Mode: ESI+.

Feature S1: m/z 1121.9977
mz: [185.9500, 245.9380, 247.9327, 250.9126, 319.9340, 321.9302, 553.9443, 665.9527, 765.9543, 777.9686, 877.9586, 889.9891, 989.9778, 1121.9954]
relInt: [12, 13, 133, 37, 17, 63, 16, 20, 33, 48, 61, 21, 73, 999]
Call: No confident match or formula. It comes off at 0.1 min.

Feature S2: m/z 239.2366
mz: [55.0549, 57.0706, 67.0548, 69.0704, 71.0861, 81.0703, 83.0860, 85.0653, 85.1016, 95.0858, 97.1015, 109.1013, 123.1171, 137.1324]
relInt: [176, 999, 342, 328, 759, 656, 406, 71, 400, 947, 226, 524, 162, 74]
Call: The ion is C16H31O+. Class: Fatty Acyls. It comes off at 0.2 min.
Peak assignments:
137.1324 C10H17+
123.1171 C9H15+
109.1013 C8H13+
97.1015 C7H13+
95.0858 C7H11+
85.1016 C6H13+
85.0653 C5H9O+
83.0860 C6H11+
81.0703 C6H9+
71.0861 C5H11+
69.0704 C5H9+
67.0548 C5H7+
57.0706 C4H9+
55.0549 C4H7+

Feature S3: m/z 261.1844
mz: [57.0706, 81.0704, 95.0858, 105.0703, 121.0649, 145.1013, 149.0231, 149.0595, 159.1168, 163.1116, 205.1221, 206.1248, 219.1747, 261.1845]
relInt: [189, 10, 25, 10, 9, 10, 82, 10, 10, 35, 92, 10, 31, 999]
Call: The ion is C17H25O2+. It comes off at 0.2 min.
Possible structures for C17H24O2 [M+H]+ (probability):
0.11 1-(3,5-ditert-butyl-4-hydroxyphenyl)prop-2-en-1-one, C=CC(=O)c1cc(C(C)(C)C)c(O)c(C(C)(C)C)c1
0.03 6,8-ditert-butyl-3,4-dihydrochromen-2-one, CC(C)(C)c1cc2c(c(C(C)(C)C)c1)OC(=O)CC2
0.03 CC(=O)c1cc(C(C)(C)C)c(C=O)c(C(C)(C)C)c1 (in silico)
0.83 not listed
Peak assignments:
261.1845 precursor
219.1747 C15H23O+
205.1221 C13H17O2+
163.1116 C11H15O+
159.1168 C12H15+
149.0595 C9H9O2+
145.1013 C11H13+
121.0649 C8H9O+
105.0703 C8H9+
95.0858 C7H11+
81.0704 C6H9+
57.0706 C4H9+

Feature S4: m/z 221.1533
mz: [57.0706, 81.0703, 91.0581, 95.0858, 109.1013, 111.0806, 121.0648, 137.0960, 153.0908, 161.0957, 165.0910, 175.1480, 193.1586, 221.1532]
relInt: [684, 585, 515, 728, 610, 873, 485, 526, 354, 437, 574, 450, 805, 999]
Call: The ion is C14H21O2+. It comes off at 0.2 min.
Peak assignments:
221.1532 precursor
193.1586 C13H21O+
175.1480 C13H19+
165.0910 C10H13O2+
161.0957 C11H13O+
153.0908 C9H13O2+
137.0960 C9H13O+
121.0648 C8H9O+
111.0806 C7H11O+
109.1013 C8H13+
95.0858 C7H11+
81.0703 C6H9+
57.0706 C4H9+

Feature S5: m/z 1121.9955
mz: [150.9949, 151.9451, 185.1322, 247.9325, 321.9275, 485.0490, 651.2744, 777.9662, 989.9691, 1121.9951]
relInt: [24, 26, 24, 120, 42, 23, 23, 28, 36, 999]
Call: Unassigned. It comes off at 0.2 min.

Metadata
Instrument: Q Exactive
Study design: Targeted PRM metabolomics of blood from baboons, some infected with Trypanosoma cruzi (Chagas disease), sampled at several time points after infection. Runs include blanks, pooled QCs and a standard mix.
Run type: blank
Method: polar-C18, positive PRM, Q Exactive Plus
Study: Massive UTEP BB Pos PRM 04192019
MassIVE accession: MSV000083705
